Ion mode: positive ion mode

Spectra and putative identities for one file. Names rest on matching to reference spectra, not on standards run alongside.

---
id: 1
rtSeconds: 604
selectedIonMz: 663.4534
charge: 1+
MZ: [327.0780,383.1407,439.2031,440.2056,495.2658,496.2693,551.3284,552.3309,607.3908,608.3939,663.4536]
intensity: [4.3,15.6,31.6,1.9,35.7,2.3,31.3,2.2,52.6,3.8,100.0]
Level 2: Tris(2,4-di-tert-butylphenyl)phosphate | C42H63O4P | [M+H]+ | c1(C(C)(C)C)ccc(OP(=O)(Oc2ccc(C(C)(C)C)cc2C(C)(C)C)Oc2ccc(C(C)(C)C)cc2C(C)(C)C)c(C(C)(C)C)c1

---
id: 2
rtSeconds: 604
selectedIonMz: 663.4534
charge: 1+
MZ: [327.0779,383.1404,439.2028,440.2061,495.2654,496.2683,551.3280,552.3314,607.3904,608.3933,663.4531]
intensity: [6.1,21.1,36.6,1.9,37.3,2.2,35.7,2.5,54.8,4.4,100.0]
[M+H]+, C42H63O4P, CC(C)(C)c1ccc(OP(=O)(Oc2ccc(C(C)(C)C)cc2C(C)(C)C)Oc2ccc(C(C)(C)C)cc2C(C)(C)C)c(C(C)(C)C)c1, Tris(2,4-di-tert-butylphenyl)phosphate [level 2]

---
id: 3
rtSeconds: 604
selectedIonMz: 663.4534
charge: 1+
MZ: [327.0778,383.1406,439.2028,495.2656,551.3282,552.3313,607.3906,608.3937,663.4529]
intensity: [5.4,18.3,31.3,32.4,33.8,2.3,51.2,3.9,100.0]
Tris(2,4-di-tert-butylphenyl)phosphate, C42H63O4P, [M+H]+, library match (level 2). SMILES CC(C)(C)c1ccc(OP(=O)(Oc2ccc(C(C)(C)C)cc2C(C)(C)C)Oc2ccc(C(C)(C)C)cc2C(C)(C)C)c(C(C)(C)C)c1. Belongs to Organic phosphoric acids and derivatives.

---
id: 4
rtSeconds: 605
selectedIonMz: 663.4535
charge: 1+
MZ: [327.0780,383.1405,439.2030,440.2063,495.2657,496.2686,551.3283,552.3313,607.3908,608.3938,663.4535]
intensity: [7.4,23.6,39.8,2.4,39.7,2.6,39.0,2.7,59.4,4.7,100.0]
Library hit: Tris(2,4-di-tert-butylphenyl)phosphate; C42H63O4P; [M+H]+; CC(C)(C)c1ccc(OP(=O)(Oc2ccc(C(C)(C)C)cc2C(C)(C)C)Oc2ccc(C(C)(C)C)cc2C(C)(C)C)c(C(C)(C)C)c1.

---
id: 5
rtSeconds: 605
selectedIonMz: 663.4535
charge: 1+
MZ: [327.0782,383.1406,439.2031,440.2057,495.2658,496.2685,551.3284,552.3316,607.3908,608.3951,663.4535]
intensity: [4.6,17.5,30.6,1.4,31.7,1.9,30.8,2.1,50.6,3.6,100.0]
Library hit: Tris(2,4-di-tert-butylphenyl)phosphate; C42H63O4P; [M+H]+; CC(C)(C)c1ccc(OP(=O)(Oc2ccc(C(C)(C)C)cc2C(C)(C)C)Oc2ccc(C(C)(C)C)cc2C(C)(C)C)c(C(C)(C)C)c1. Compound class: Organic acids and derivatives > Organic phosphoric acids and derivatives.

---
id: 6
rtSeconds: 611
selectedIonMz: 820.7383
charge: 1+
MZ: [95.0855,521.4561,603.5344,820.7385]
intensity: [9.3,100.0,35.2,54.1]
Likely formula C51H94O6 ([M+NH4]+, ion C51H98NO6+).

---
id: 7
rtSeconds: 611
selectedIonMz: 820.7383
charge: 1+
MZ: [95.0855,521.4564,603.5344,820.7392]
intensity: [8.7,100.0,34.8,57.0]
Likely formula C51H94O6 ([M+NH4]+, ion C51H98NO6+).

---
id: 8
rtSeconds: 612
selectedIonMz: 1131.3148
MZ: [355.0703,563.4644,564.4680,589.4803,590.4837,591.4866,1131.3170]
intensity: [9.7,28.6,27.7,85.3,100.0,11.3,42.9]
No confident match or formula.

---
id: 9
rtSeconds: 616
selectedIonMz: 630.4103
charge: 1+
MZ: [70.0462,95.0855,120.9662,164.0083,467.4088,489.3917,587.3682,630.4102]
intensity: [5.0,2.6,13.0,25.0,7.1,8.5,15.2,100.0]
Likely formula C31H62NO8P ([M+Na]+, ion C31H62NNaO8P+). Likely class: Glycerophospholipids.

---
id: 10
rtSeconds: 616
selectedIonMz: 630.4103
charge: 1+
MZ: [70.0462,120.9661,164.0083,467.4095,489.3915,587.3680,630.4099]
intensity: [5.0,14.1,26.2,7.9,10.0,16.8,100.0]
Likely formula C31H62NO8P ([M+Na]+, ion C31H62NNaO8P+). Likely class: Glycerophospholipids.

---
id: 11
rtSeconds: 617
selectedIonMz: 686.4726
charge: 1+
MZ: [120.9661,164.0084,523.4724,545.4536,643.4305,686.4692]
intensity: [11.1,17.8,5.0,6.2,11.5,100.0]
Likely formula C35H70NO8P ([M+Na]+, ion C35H70NNaO8P+). Likely class: Glycerophospholipids.

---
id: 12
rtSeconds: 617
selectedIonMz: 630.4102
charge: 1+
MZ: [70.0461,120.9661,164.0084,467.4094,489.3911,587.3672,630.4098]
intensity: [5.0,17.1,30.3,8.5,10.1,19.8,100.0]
Likely formula C31H62NO8P ([M+Na]+, ion C31H62NNaO8P+). Likely class: Glycerophospholipids.
